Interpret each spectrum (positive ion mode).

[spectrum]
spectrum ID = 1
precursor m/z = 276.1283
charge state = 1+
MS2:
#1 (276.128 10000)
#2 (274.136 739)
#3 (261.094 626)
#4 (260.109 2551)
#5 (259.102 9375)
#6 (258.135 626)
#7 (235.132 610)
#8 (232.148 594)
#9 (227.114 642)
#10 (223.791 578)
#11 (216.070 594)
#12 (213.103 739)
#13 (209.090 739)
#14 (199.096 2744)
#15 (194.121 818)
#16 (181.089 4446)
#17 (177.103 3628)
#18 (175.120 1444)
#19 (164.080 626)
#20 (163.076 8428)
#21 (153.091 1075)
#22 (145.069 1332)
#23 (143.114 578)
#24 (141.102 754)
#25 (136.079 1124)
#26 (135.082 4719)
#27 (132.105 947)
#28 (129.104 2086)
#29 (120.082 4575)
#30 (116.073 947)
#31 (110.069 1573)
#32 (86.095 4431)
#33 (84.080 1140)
Composition C12H22NO4S+; not identified further. Confidence 0.96. RT = 2.4 min.
Peak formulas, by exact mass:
- 145.069 = C7H13OS+
- 153.091 = C9H13O2+
- 163.076 = C10H11O2+
- 181.089 = C7H17O3S+
- 194.121 = C8H20NO2S+
- 199.096 = C10H15O4+
- 216.070 = C9H14NO3S+
- 259.102 = C12H19O4S+
- 276.128 = C12H22NO4S+ (precursor)

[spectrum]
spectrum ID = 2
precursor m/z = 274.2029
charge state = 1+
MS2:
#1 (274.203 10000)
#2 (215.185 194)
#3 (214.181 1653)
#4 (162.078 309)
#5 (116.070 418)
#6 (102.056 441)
C14H28NO4+; most likely C14H27NO4 as [M+H]+. No structure assigned. Class: Carboxylic acids and derivatives. Confidence 0.98. RT = 3.2 min.
Peak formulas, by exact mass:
- 102.056 = C4H8NO2+
- 116.070 = C5H10NO2+
- 214.181 = C12H24NO2+
- 274.203 = C14H28NO4+ (precursor)
Structure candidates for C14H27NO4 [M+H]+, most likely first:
- 3-[2-carboxyethyl(octyl)amino]propanoic acid, CCCCCCCCN(CCC(=O)O)CCC(=O)O: 0.36
- 3-[2-carboxyethyl(2-ethylhexyl)amino]propanoic acid, CCCCC(CC)CN(CCC(=O)O)CCC(=O)O: 0.18
- other: 0.46

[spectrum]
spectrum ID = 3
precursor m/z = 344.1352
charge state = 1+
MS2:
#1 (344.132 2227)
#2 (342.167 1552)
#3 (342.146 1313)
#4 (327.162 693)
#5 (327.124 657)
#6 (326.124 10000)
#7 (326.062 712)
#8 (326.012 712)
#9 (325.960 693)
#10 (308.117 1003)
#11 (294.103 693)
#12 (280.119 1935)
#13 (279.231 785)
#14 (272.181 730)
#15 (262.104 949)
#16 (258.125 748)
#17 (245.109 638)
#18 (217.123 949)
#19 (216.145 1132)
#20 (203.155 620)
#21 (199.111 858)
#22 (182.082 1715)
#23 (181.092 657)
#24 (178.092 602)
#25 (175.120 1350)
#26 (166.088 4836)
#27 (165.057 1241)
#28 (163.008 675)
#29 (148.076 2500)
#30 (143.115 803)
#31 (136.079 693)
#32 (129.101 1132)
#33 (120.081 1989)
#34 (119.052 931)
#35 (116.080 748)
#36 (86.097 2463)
Best ion formula, uncertain: C15H22NO8+. Confidence 0.81. RT = 0.8 min.
Peak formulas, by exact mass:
- 86.097 = C5H12N+
- 120.081 = C8H10N+
- 148.076 = C9H10NO+
- 165.057 = C12H7N+•
- 166.088 = C9H12NO2+
- 182.082 = C9H12NO3+
- 199.111 = C14H15O+
- 217.123 = C14H17O2+
- 280.119 = C14H18NO5+
- 326.124 = C15H20NO7+
- 344.132 = C15H22NO8+ (precursor)

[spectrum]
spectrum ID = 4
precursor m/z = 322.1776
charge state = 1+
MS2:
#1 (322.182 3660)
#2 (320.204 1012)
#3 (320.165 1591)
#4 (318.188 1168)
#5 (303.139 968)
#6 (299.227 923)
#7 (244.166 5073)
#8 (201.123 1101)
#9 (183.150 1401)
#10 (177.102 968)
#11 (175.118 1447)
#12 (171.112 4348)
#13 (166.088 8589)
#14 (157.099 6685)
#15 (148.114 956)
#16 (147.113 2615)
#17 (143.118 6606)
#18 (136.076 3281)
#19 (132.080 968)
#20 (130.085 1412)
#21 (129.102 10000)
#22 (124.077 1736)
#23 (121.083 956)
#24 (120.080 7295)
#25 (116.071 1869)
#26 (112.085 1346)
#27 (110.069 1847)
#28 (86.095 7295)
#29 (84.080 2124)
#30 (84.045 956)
C16H24N3O4+; most likely C16H23N3O4 as [M+H]+. No structure assigned. Confidence 0.97. RT = 2.5 min.
Peak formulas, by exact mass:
- 84.045 = C4H6NO+
- 84.080 = C5H10N+
- 116.071 = C5H10NO2+
- 120.080 = C8H10N+
- 124.077 = C7H10NO+
- 129.102 = C6H13N2O+
- 130.085 = C6H12NO2+
- 132.080 = C9H10N+
- 136.076 = C8H10NO+
- 143.118 = C7H15N2O+
- 147.113 = C6H15N2O2+
- 166.088 = C9H12NO2+
- 177.102 = C10H13N2O+
- 183.150 = C10H19N2O+
- 201.123 = C9H17N2O3+

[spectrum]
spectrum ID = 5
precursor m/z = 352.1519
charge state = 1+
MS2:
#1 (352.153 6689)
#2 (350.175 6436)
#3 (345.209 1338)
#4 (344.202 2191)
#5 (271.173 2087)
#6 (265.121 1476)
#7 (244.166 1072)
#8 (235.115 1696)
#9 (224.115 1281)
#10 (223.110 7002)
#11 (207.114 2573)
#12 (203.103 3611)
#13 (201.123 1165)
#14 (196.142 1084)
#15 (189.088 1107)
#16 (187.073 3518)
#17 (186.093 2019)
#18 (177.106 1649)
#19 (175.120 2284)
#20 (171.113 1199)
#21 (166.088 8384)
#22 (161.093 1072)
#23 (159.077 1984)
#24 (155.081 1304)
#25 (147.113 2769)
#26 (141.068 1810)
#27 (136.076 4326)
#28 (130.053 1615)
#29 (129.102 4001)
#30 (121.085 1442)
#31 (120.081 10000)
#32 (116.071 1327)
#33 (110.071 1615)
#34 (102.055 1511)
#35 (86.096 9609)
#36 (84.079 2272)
C16H22N3O6+; most likely C16H21N3O6 as [M+H]+. No structure assigned. Confidence 0.91. RT = 2.0 min.
Peak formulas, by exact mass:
- 86.096 = C5H12N+
- 102.055 = C4H8NO2+
- 110.071 = C5H8N3+
- 116.071 = C5H10NO2+
- 120.081 = C8H10N+
- 129.102 = C6H13N2O+
- 130.053 = C8H6N2+•
- 136.076 = C8H10NO+
- 147.113 = C6H15N2O2+
- 155.081 = C7H11N2O2+
- 159.077 = C6H11N2O3+
- 161.093 = C6H13N2O3+
- 166.088 = C9H12NO2+
- 171.113 = C8H15N2O2+
- 186.093 = C12H12NO+
- 187.073 = C10H9N3O+•
- 189.088 = C7H13N2O4+
- 201.123 = C9H17N2O3+
- 203.103 = C8H15N2O4+
- 207.114 = C11H15N2O2+
- 223.110 = C14H13N3+•
- 352.153 = C16H22N3O6+ (precursor)

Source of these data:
Organism: Mus musculus
Acquired on: maXis
Treatment: high-fat diet
Time: 6 months
Strain: C57Bl/6
Material: feces
Extract: ethanol-water (9:1)
Health: NASH, obesity, CD8KO
Method: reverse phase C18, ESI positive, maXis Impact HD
Genotype: Cd8a knockout
Antibiotics: none
Project: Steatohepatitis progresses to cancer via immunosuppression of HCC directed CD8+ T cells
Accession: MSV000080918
